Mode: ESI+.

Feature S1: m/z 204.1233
* 188.071	78
* 186.113	141 [C9H16NO3+ (loss of H2O)]
* 172.097	184 [C8H14NO3+ (loss of CH4O)]
* 169.086	122 [C9H13O3+ (loss of H2O + NH3)]
* 163.940	61
* 158.118	64 [C8H16NO2+ (loss of CH2O2)]
* 155.070	106 [C8H11O3+ (loss of CH7NO)]
* 154.086	296 [C8H12NO2+ (loss of CH6O2)]
* 144.102	215 [C7H14NO2+ (loss of C2H4O2)]
* 138.055	55 [C7H8NO2+ (loss of C2H10O2)]
* 128.951	58
* 127.095	96
* 127.076	85 [C7H11O2+ (loss of C2H7NO2)]
* 126.092	1000 [C7H12NO+ (loss of C2H6O3)]
* 123.081	86 [C8H11O+ (loss of CH7NO3)]
* 120.066	179 [C4H10NO3+ (loss of C5H8O)]
* 109.065	190 [C7H9O+ (loss of C2H9NO3)]
* 102.055	131 [C4H8NO2+ (loss of C5H10O2)]
* 98.096	160 [C6H12N+ (loss of C3H6O4)]
* 97.028	54 [C5H5O2+ (loss of C4H13NO2)]
* 86.060	90 [C4H8NO+ (loss of C5H10O3)]
* 85.065	65 [C5H9O+ (loss of C4H9NO3)]
* 83.086	273 [C6H11+ (loss of C3H7NO4)]
* 81.070	59 [C6H9+ (loss of C3H9NO4)]
* 74.060	70 [C3H8NO+ (loss of C6H10O3)]
* 69.034	95 [C4H5O+ (loss of C5H13NO3)]
* 57.070	84 [C4H9+ (loss of C5H9NO4)]
* 55.055	173 [C4H7+ (loss of C5H11NO4)]
Result: The ion is C9H18NO4+. RT = 1.9 min

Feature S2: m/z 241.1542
* 241.155	350 [C12H21N2O3+ precursor]
* 225.102	93
* 224.139	273
* 224.103	71
* 223.144	128 [C12H19N2O2+ (loss of H2O)]
* 197.093	47 [C9H13N2O3+ (loss of C3H8)]
* 195.067	46
* 189.164	47
* 182.045	78
* 182.027	48
* 178.098	121
* 149.107	43 [C9H13N2+ (loss of C3H8O3)]
* 144.102	70 [C7H14NO2+ (loss of C5H7NO)]
* 129.103	172 [C6H13N2O+ (loss of C6H8O2)]
* 129.098	40
* 114.055	42 [C5H8NO2+ (loss of C7H13NO)]
* 112.050	50
* 102.092	180 [C5H12NO+ (loss of C7H9NO2)]
* 86.097	125 [C5H12N+ (loss of C7H9NO3)]
* 84.081	76 [C5H10N+ (loss of C7H11NO3)]
* 72.081	108 [C4H10N+ (loss of C8H11NO3)]
* 70.065	1000 [C4H8N+ (loss of C8H13NO3)]
Result: The ion is C12H21N2O3+. Likely class: Carboxylic acids and derivatives. RT = 1.9 min

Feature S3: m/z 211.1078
* 211.108	875 [C10H15N2O3+ precursor]
* 194.101	130
* 194.082	103 [C10H12NO3+ (loss of NH3)]
* 193.098	1000 [C10H13N2O2+ (loss of H2O)]
* 192.102	62
* 183.113	304 [C9H15N2O2+ (loss of CO)]
* 175.087	78 [C10H11N2O+ (loss of 2 H2O)]
* 166.123	66
* 166.087	65 [C9H12NO2+ (loss of CH3NO)]
* 165.102	500 [C9H13N2O+ (loss of CH2O2)]
* 164.070	63 [C9H10NO2+ (loss of CH5NO)]
* 151.087	70 [C8H11N2O+ (loss of C2H4O2)]
* 149.060	162 [C9H9O2+ (loss of CH6N2O)]
* 147.092	411 [C9H11N2+ (loss of CH2O2 + H2O)]
* 139.087	105 [C7H11N2O+ (loss of C3H4O2)]
* 138.063	75
* 137.060	396 [C8H9O2+ (loss of C2H6N2O)]
* 111.092	73 [C6H11N2+ (loss of C4H4O3)]
* 105.034	92 [C7H5O+ (loss of C3H10N2O2)]
* 96.081	88 [C6H10N+ (loss of C4H5NO3)]
* 91.889	157
* 89.060	75 [C4H9O2+ (loss of C6H6N2O)]
* 88.076	108 [C4H10NO+ (loss of C6H5NO2)]
* 84.081	160 [C5H10N+ (loss of C5H5NO3)]
* 82.065	60 [C5H8N+ (loss of C5H7NO3)]
* 81.070	99 [C6H9+ (loss of C4H6N2O3)]
* 72.081	73 [C4H10N+ (loss of C6H5NO3)]
* 70.065	173 [C4H8N+ (loss of C6H7NO3)]
Result: Likely formula C10H14N2O3 ([M+H]+, ion C10H15N2O3+). RT = 2.0 min.
Possible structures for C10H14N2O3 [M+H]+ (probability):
- Pelopurin A, O=C1C2CCCN2C(=O)C2(O)CCCN12 0.09
- Cyclic-Pro-hyp, O=C1C2CC(O)CN2C(=O)C2CCCN12 0.04
- 2-amino-N-[2-(3,4-dihydroxyphenyl)ethyl]acetamide, NCC(=O)NCCc1ccc(O)c(O)c1 0.03
- something else 0.84

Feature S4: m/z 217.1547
* 200.129	113 [C10H18NO3+ (loss of NH3)]
* 182.118	78 [C10H16NO2+ (loss of H2O + NH3)]
* 146.118	74 [C7H16NO2+ (loss of C3H5NO)]
* 145.084	52
* 144.081	366
* 118.086	42 [C5H12NO2+ (loss of C5H9NO)]
* 73.084	40
* 72.081	1000 [C4H10N+ (loss of C6H11NO3)]
* 55.055	41 [C4H7+ (loss of C6H14N2O3)]
Result: Likely formula C10H20N2O3 ([M+H]+, ion C10H21N2O3+). Likely class: Carboxylic acids and derivatives. RT = 2.0 min

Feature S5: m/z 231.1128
* 231.113	203 [C13H15N2O2+ precursor]
* 215.090	44
* 214.086	274 [C13H12NO2+ (loss of NH3)]
* 188.071	297 [C11H10NO2+ (loss of C2H5N)]
* 168.081	178 [C12H10N+ (loss of CH5NO2)]
* 159.100	122
* 158.096	1000 [C11H12N+ (loss of C2H3NO2)]
* 154.065	68 [C11H8N+ (loss of C2H7NO2)]
* 146.060	111 [C9H8NO+ (loss of C4H7NO)]
* 144.081	105 [C10H10N+ (loss of C3H5NO2)]
* 130.065	164 [C9H8N+ indolylmethyl (quinolinium)]
* 130.050	41
* 102.055	46 [C4H8NO2+ (loss of C9H7N)]
* 74.024	61 [C2H4NO2+ (loss of C11H11N)]
Result: [M+H]+, C13H14N2O2, CC1NC(C(=O)O)Cc2c1[nH]c1ccccc21, Tetrahydroharman-3-carboxylic acid [level 2]. RT = 2.0 min

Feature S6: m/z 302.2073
* 285.123	144
* 195.092	86
* 171.113	314 [C8H15N2O2+ (loss of C6H13NO2)]
* 158.154	68 [C9H20NO+ (loss of C5H8N2O3)]
* 157.134	119 [C8H17N2O+ (loss of C6H11NO3)]
* 144.121	73
* 144.102	107 [C7H14NO2+ (loss of C7H14N2O2)]
* 143.118	1000 [C7H15N2O+ (loss of C7H13NO3)]
* 132.102	94 [C6H14NO2+ (loss of C8H14N2O2)]
* 86.096	206 [C5H12N+]
* 72.081	521 [C4H10N+]
* 70.065	47 [C4H8N+]
Result: Likely formula C14H27N3O4 ([M+H]+, ion C14H28N3O4+). RT = 2.1 min.
Possible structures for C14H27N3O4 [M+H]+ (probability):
- Ala-Val-Ile, CCC(C)C(NC(=O)C(NC(=O)C(C)N)C(C)C)C(=O)O 0.17
- Ala-Val-Leu, CC(C)CC(NC(=O)C(NC(=O)C(C)N)C(C)C)C(=O)O 0.12
- something else 0.71

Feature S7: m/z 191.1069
* 191.107	298 [C12H15O2+ precursor]
* 174.099	117
* 173.096	1000 [C12H13O+ (loss of H2O)]
* 167.977	57
* 158.073	57
* 147.080	109 [C10H11O+ (loss of C2H4O)]
* 146.068	138
* 146.060	64
* 145.101	90 [C11H13+ (loss of CH2O2)]
* 145.065	999 [C10H9O+ (loss of C2H6O)]
* 144.057	81
* 139.982	52
* 136.076	138
* 133.065	107 [C9H9O+ (loss of C3H6O)]
* 131.049	93 [C9H7O+ (loss of C3H8O)]
* 128.019	98
* 117.070	49 [C9H9+ (loss of C3H6O2)]
* 107.049	223 [C7H7O+ (loss of C5H8O)]
* 59.050	193 [C3H7O+ (loss of C9H8O)]
Result: The ion is C12H15O2+. May be an in-source fragment. RT = 2.1 min

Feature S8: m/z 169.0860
* 169.086	404 [C9H13O3+ precursor]
* 152.071	99
* 151.075	158 [C9H11O2+ (loss of H2O)]
* 146.030	162
* 128.020	174
* 127.075	206 [C7H11O2+ (loss of C2H2O)]
* 125.108	69
* 125.096	83 [C8H13O+ (loss of CO2)]
* 124.112	69
* 124.084	71
* 124.076	99
* 123.081	527 [C8H11O+ (loss of CH2O2)]
* 112.076	62
* 111.080	170 [C7H11O+ (loss of C2H2O2)]
* 111.044	377 [C6H7O2+ (loss of C3H6O)]
* 110.068	110
* 109.065	1000 [C7H9O+ (loss of C2H4O2)]
* 107.086	97 [C8H11+ (loss of CH2O3)]
* 100.112	106
* 99.080	561 [C6H11O+ (loss of C3H2O2)]
* 95.086	82 [C7H11+ (loss of C2H2O3)]
* 93.070	87 [C7H9+ (loss of C2H4O3)]
* 84.960	85
* 81.070	474 [C6H9+ (loss of C3H4O3)]
* 79.054	106 [C6H7+ (loss of C3H6O3)]
* 72.081	73
* 72.045	213
* 69.034	62 [C4H5O+ (loss of C5H8O2)]
Result: The ion is C9H13O3+. RT = 2.1 min

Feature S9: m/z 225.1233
* 225.123	1000 [C11H17N2O3+ precursor]
* 208.117	109
* 207.113	916 [C11H15N2O2+ (loss of H2O)]
* 189.102	287 [C11H13N2O+ (loss of 2 H2O)]
* 180.121	95
* 179.118	923 [C10H15N2O+ (loss of CH2O2)]
* 173.096	47
* 167.107	38 [C10H15O2+ (loss of CH2N2O)]
* 162.111	49
* 161.107	395 [C10H13N2+ (loss of CH2O2 + H2O)]
* 153.102	100 [C8H13N2O+ (loss of C3H4O2)]
* 145.065	41 [C10H9O+ (loss of CH8N2O2)]
* 70.065	46 [C4H8N+ (loss of C7H9NO3)]
Result: Likely formula C11H16N2O3 ([M+H]+, ion C11H17N2O3+). RT = 2.1 min

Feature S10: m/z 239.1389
* 239.139	294 [C12H19N2O3+ precursor]
* 222.132	164
* 221.128	1000 [C12H17N2O2+ (loss of H2O)]
* 194.118	77 [C11H16NO2+ (loss of CH3NO)]
* 182.082	48 [C9H12NO3+ (loss of C3H7N)]
* 176.126	44
* 175.123	325 [C11H15N2+ (loss of CH2O2 + H2O)]
* 165.055	48 [C9H9O3+ (loss of C3H10N2)]
* 137.079	47
* 136.076	128 [C8H10NO+ (loss of C4H9NO2)]
* 121.065	60 [C8H9O+ (loss of C4H10N2O2)]
* 107.060	80 [C6H7N2+ (loss of C6H12O3)]
* 86.096	43 [C5H12N+ (loss of C7H7NO3)]
Result: Likely formula C12H18N2O3 ([M+H]+, ion C12H19N2O3+). RT = 2.2 min

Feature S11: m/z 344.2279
* 328.205	45
* 327.201	241 [C14H31O8+ (loss of NH3)]
* 177.112	117 [C8H17O4+ (*CCOCCOCCOCCO)]
* 134.089	42
* 133.086	635 [C6H13O3+ (*CCOCCOCCO)]
* 90.063	48
* 89.060	1000 [C4H9O2+ (*CCOCCO)]
Result: [M+NH4]+ of C14H30O8: heptaethylene glycol, OCCOCCOCCOCCOCCOCCOCCO. RT = 2.2 min.
Possible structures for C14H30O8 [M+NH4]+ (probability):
- heptaethylene glycol, OCCOCCOCCOCCOCCOCCOCCO 0.96
- something else 0.04

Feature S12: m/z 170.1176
* 170.118	824 [C9H16NO2+ precursor]
* 148.977	124
* 140.107	482 [C8H14NO+ (loss of CH2O)]
* 139.095	84
* 138.092	947 [C8H12NO+ (loss of CH4O)]
* 130.967	84
* 127.112	107 [C8H15O+ (loss of HNCO)]
* 126.092	134 [C7H12NO+ (loss of C2H4O)]
* 125.096	101 [C8H13O+ (loss of CH3NO)]
* 113.096	100 [C7H13O+ (loss of C2H3NO)]
* 111.080	128 [C7H11O+ (loss of C2H5NO)]
* 111.063	65
* 110.097	552 [C7H12N+ (loss of C2H4O2)]
* 110.060	1000 [C6H8NO+ (loss of C3H8O)]
* 109.065	93 [C7H9O+ (loss of C2H7NO)]
* 100.112	353 [C6H14N+ (loss of C3H2O2)]
* 97.065	170 [C6H9O+ (loss of C3H7NO)]
* 96.081	130 [C6H10N+ (loss of C3H6O2)]
* 96.044	138 [C5H6NO+ (loss of C4H10O)]
* 95.086	437 [C7H11+ (loss of C2H5NO2)]
* 93.070	107 [C7H9+ (loss of C2H7NO2)]
* 85.065	600 [C5H9O+ (loss of C4H7NO)]
* 83.086	159 [C6H11+ (loss of C3H5NO2)]
* 82.065	79 [C5H8N+ (loss of C4H8O2)]
* 81.070	71 [C6H9+ (loss of C3H7NO2)]
* 69.070	145 [C5H9+ (loss of C4H7NO2)]
* 67.055	92 [C5H7+ (loss of C4H9NO2)]
* 55.055	103 [C4H7+ (loss of C5H9NO2)]
Result: The ion is C9H16NO2+. RT = 2.2 min

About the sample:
Organism: Homo sapiens
Instrument: Q Exactive
Preparation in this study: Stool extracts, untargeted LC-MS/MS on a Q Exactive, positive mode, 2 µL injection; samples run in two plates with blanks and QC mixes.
Material: stool
Clinical group: schizophrenia
Method: positive mode, Q Exactive
Project: Schizophrenia and aging study
Accession: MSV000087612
